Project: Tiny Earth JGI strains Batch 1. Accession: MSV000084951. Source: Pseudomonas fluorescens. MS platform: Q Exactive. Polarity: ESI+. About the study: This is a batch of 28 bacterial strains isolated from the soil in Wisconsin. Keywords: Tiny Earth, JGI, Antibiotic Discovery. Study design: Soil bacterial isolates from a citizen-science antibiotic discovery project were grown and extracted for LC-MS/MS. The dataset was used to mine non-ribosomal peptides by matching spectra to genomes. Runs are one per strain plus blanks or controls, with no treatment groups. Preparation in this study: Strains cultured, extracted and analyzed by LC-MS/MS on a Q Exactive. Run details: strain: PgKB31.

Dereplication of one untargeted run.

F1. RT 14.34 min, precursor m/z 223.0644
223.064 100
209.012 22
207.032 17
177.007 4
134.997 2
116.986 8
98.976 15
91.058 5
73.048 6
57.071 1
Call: Not annotated.

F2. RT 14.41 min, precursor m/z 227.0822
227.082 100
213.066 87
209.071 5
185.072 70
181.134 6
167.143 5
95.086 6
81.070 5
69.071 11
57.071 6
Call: Assigned ions: 213.066 C12H9N2O2+, 209.071 C13H9N2O+, 185.072 C11H9N2O+. Ion C13H11N2O2+, likely [M+H]+ of C13H10N2O2; structure open. Confidence 0.96.
Ranked candidates for C13H10N2O2 [M+H]+: methyl 9H-pyrido[3,4-b]indole-3-carboxylate, COC(=O)c1cc2c(cn1)[nH]c1ccccc12: 30%; COC(=O)c1nccc2c1[nH]c1ccccc12: 22%; something else: 48%

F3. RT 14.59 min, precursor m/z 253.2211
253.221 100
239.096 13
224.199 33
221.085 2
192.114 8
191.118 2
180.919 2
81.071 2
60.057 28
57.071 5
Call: No annotation.

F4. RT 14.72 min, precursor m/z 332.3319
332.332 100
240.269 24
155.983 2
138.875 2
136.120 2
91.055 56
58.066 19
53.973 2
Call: Peaks explained: 240.269 C16H34N+, 91.055 C7H7+, 58.066 C3H8N+. [M]+ of C23H42N: Benzyl-dimethyl-tetradecylammonium, CCCCCCCCCCCCCC[N+](C)(C)Cc1ccccc1, or an isomer much like it. Likely class: Benzene and substituted derivatives. Confidence 0.96.
Ranked candidates for C23H42N [M]+: Benzyl-dimethyl-tetradecylammonium, CCCCCCCCCCCCCC[N+](C)(C)Cc1ccccc1: 96%; something else: 4%

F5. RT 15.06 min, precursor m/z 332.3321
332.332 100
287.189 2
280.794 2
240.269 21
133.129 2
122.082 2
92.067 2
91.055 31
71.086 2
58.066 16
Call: Main product ions: 240.269 C16H34N+, 91.055 C7H7+. [M]+ of C23H42N: Benzyl-dimethyl-tetradecylammonium, CCCCCCCCCCCCCC[N+](C)(C)Cc1ccccc1, or an isomer much like it. Likely class: Benzene and substituted derivatives. Confidence 0.94.
Ranked candidates for C23H42N [M]+: Benzyl-dimethyl-tetradecylammonium, CCCCCCCCCCCCCC[N+](C)(C)Cc1ccccc1: 94%; something else: 6%

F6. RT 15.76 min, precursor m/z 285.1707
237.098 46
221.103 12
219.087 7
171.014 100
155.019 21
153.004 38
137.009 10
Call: Unassigned.

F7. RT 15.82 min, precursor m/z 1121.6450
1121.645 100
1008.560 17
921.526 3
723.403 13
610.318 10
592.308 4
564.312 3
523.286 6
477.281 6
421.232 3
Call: Not annotated.

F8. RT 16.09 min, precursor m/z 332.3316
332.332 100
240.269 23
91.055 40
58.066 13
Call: Assigned ions: 240.269 C16H34N+, 91.055 C7H7+, 58.066 C3H8N+. [M]+ of C23H42N: Benzyl-dimethyl-tetradecylammonium, CCCCCCCCCCCCCC[N+](C)(C)Cc1ccccc1, or an isomer much like it. Confidence 0.97.
Ranked candidates for C23H42N [M]+: Benzyl-dimethyl-tetradecylammonium, CCCCCCCCCCCCCC[N+](C)(C)Cc1ccccc1: 97%; something else: 3%

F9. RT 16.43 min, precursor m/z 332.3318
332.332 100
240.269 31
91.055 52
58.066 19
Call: Assigned ions: 240.269 C16H34N+, 91.055 C7H7+, 58.066 C3H8N+. [M]+ of C23H42N: Benzyl-dimethyl-tetradecylammonium, CCCCCCCCCCCCCC[N+](C)(C)Cc1ccccc1, or an isomer much like it. Confidence 0.97.
Ranked candidates for C23H42N [M]+: Benzyl-dimethyl-tetradecylammonium, CCCCCCCCCCCCCC[N+](C)(C)Cc1ccccc1: 97%; something else: 3%

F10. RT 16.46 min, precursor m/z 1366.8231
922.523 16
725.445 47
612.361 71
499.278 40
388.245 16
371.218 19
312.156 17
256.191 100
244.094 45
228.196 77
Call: Unknown.

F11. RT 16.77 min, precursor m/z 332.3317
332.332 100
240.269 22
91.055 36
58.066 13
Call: Fragments: 240.269 C16H34N+, 91.055 C7H7+. [M]+ of C23H42N: Benzyl-dimethyl-tetradecylammonium, CCCCCCCCCCCCCC[N+](C)(C)Cc1ccccc1, or an isomer much like it. Likely class: Benzene and substituted derivatives. Confidence 0.97.
Ranked candidates for C23H42N [M]+: Benzyl-dimethyl-tetradecylammonium, CCCCCCCCCCCCCC[N+](C)(C)Cc1ccccc1: 97%; something else: 3%

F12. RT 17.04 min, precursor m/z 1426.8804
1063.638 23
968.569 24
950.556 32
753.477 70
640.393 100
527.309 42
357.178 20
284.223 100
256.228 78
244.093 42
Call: No annotation.

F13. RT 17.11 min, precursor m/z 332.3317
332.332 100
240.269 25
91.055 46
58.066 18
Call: Fragment formulas: 240.269 C16H34N+, 91.055 C7H7+, 58.066 C3H8N+. [M]+ of C23H42N: Benzyl-dimethyl-tetradecylammonium, CCCCCCCCCCCCCC[N+](C)(C)Cc1ccccc1, or an isomer much like it. Confidence 0.97.
Ranked candidates for C23H42N [M]+: Benzyl-dimethyl-tetradecylammonium, CCCCCCCCCCCCCC[N+](C)(C)Cc1ccccc1: 97%; something else: 3%

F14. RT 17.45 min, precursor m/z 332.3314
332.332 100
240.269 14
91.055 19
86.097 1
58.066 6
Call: Main product ions: 240.269 C16H34N+, 91.055 C7H7+, 58.066 C3H8N+. [M]+ of C23H42N: Benzyl-dimethyl-tetradecylammonium, CCCCCCCCCCCCCC[N+](C)(C)Cc1ccccc1, or an isomer much like it. Confidence 0.97.
Ranked candidates for C23H42N [M]+: Benzyl-dimethyl-tetradecylammonium, CCCCCCCCCCCCCC[N+](C)(C)Cc1ccccc1: 97%; something else: 3%

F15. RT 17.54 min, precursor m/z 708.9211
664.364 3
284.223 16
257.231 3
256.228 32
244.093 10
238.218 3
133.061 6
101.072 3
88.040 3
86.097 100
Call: Unknown.

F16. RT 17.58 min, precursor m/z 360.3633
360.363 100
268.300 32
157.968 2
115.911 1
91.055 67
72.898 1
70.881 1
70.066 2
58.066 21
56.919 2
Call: Fragments: 268.300 C18H38N+, 91.055 C7H7+, 58.066 C3H8N+. [M]+ of C25H46N: Cetalkonium, CCCCCCCCCCCCCCCC[N+](C)(C)Cc1ccccc1, or an isomer much like it. Confidence 0.97.
Ranked candidates for C25H46N [M]+: Cetalkonium, CCCCCCCCCCCCCCCC[N+](C)(C)Cc1ccccc1: 97%; something else: 3%

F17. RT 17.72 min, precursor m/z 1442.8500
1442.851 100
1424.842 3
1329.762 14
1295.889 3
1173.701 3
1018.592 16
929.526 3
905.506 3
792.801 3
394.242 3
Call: Unassigned.

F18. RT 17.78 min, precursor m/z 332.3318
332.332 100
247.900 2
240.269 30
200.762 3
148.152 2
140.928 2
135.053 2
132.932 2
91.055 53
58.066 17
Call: Main product ions: 240.269 C16H34N+, 91.055 C7H7+, 58.066 C3H8N+. [M]+ of C23H42N: Benzyl-dimethyl-tetradecylammonium, CCCCCCCCCCCCCC[N+](C)(C)Cc1ccccc1, or an isomer much like it. Confidence 0.94.
Ranked candidates for C23H42N [M]+: Benzyl-dimethyl-tetradecylammonium, CCCCCCCCCCCCCC[N+](C)(C)Cc1ccccc1: 94%; something else: 6%

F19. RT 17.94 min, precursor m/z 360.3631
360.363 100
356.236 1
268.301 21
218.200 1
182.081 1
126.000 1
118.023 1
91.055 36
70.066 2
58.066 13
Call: Fragment formulas: 268.301 C18H38N+, 91.055 C7H7+, 58.066 C3H8N+. [M]+ of C25H46N: Cetalkonium, CCCCCCCCCCCCCCCC[N+](C)(C)Cc1ccccc1, or an isomer much like it. Likely class: Benzene and substituted derivatives. Confidence 0.96.
Ranked candidates for C25H46N [M]+: Cetalkonium, CCCCCCCCCCCCCCCC[N+](C)(C)Cc1ccccc1: 96%; something else: 4%

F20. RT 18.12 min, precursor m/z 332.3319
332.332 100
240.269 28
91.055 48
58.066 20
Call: Fragments: 240.269 C16H34N+, 91.055 C7H7+. [M]+ of C23H42N: Benzyl-dimethyl-tetradecylammonium, CCCCCCCCCCCCCC[N+](C)(C)Cc1ccccc1, or an isomer much like it. Confidence 0.96.
Ranked candidates for C23H42N [M]+: Benzyl-dimethyl-tetradecylammonium, CCCCCCCCCCCCCC[N+](C)(C)Cc1ccccc1: 96%; something else: 4%

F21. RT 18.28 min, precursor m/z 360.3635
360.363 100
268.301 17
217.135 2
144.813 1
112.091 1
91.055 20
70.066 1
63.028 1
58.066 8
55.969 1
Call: Assigned ions: 268.301 C18H38N+, 91.055 C7H7+, 58.066 C3H8N+. [M]+ of C25H46N: Cetalkonium, CCCCCCCCCCCCCCCC[N+](C)(C)Cc1ccccc1, or an isomer much like it. Confidence 0.96.
Ranked candidates for C25H46N [M]+: Cetalkonium, CCCCCCCCCCCCCCCC[N+](C)(C)Cc1ccccc1: 96%; something else: 4%

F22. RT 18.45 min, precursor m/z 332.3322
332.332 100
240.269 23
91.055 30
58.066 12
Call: Peaks explained: 240.269 C16H34N+, 91.055 C7H7+, 58.066 C3H8N+. [M]+ of C23H42N: Benzyl-dimethyl-tetradecylammonium, CCCCCCCCCCCCCC[N+](C)(C)Cc1ccccc1, or an isomer much like it. Confidence 0.97.
Ranked candidates for C23H42N [M]+: Benzyl-dimethyl-tetradecylammonium, CCCCCCCCCCCCCC[N+](C)(C)Cc1ccccc1: 97%; something else: 3%

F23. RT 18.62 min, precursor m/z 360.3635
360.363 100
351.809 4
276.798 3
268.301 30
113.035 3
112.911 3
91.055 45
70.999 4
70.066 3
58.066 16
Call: Assigned ions: 268.301 C18H38N+, 91.055 C7H7+, 70.066 C4H8N+, 58.066 C3H8N+. [M]+ of C25H46N: Cetalkonium, CCCCCCCCCCCCCCCC[N+](C)(C)Cc1ccccc1, or an isomer much like it. Likely class: Benzene and substituted derivatives. Confidence 0.94.
Ranked candidates for C25H46N [M]+: Cetalkonium, CCCCCCCCCCCCCCCC[N+](C)(C)Cc1ccccc1: 94%; something else: 6%

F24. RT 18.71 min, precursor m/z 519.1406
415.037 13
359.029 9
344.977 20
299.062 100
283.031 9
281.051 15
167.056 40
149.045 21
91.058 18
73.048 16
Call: No annotation.

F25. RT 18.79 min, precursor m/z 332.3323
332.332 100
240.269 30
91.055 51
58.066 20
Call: [M]+ of C23H42N: Benzyl-dimethyl-tetradecylammonium, CCCCCCCCCCCCCC[N+](C)(C)Cc1ccccc1, or an isomer much like it. Confidence 0.97.
Ranked candidates for C23H42N [M]+: Benzyl-dimethyl-tetradecylammonium, CCCCCCCCCCCCCC[N+](C)(C)Cc1ccccc1: 97%; something else: 3%

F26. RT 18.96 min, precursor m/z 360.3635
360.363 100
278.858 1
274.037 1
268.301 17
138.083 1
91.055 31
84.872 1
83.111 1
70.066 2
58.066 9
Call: Main product ions: 268.301 C18H38N+, 91.055 C7H7+, 70.066 C4H8N+, 58.066 C3H8N+. [M]+ of C25H46N: Cetalkonium, CCCCCCCCCCCCCCCC[N+](C)(C)Cc1ccccc1, or an isomer much like it. Likely class: Benzene and substituted derivatives. Confidence 0.96.
Ranked candidates for C25H46N [M]+: Cetalkonium, CCCCCCCCCCCCCCCC[N+](C)(C)Cc1ccccc1: 96%; something else: 4%

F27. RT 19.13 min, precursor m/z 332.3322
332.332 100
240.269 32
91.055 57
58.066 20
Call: Main product ions: 240.269 C16H34N+, 91.055 C7H7+, 58.066 C3H8N+. [M]+ of C23H42N: Benzyl-dimethyl-tetradecylammonium, CCCCCCCCCCCCCC[N+](C)(C)Cc1ccccc1, or an isomer much like it. Confidence 0.97.
Ranked candidates for C23H42N [M]+: Benzyl-dimethyl-tetradecylammonium, CCCCCCCCCCCCCC[N+](C)(C)Cc1ccccc1: 97%; something else: 3%

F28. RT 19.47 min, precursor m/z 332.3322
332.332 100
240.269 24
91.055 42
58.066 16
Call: Fragment formulas: 240.269 C16H34N+, 91.055 C7H7+. [M]+ of C23H42N: Benzyl-dimethyl-tetradecylammonium, CCCCCCCCCCCCCC[N+](C)(C)Cc1ccccc1, or an isomer much like it. Confidence 0.97.
Ranked candidates for C23H42N [M]+: Benzyl-dimethyl-tetradecylammonium, CCCCCCCCCCCCCC[N+](C)(C)Cc1ccccc1: 97%; something else: 3%

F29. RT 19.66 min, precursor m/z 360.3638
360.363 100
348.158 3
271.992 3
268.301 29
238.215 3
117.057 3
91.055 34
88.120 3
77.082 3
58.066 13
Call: Peaks explained: 268.301 C18H38N+, 91.055 C7H7+, 58.066 C3H8N+. [M]+ of C25H46N: Cetalkonium, CCCCCCCCCCCCCCCC[N+](C)(C)Cc1ccccc1, or an isomer much like it. Confidence 0.95.
Ranked candidates for C25H46N [M]+: Cetalkonium, CCCCCCCCCCCCCCCC[N+](C)(C)Cc1ccccc1: 95%; something else: 5%

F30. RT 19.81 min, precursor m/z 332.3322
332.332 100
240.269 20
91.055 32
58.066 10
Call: Main product ions: 240.269 C16H34N+, 91.055 C7H7+. [M]+ of C23H42N: Benzyl-dimethyl-tetradecylammonium, CCCCCCCCCCCCCC[N+](C)(C)Cc1ccccc1, or an isomer much like it. Confidence 0.97.
Ranked candidates for C23H42N [M]+: Benzyl-dimethyl-tetradecylammonium, CCCCCCCCCCCCCC[N+](C)(C)Cc1ccccc1: 97%; something else: 3%
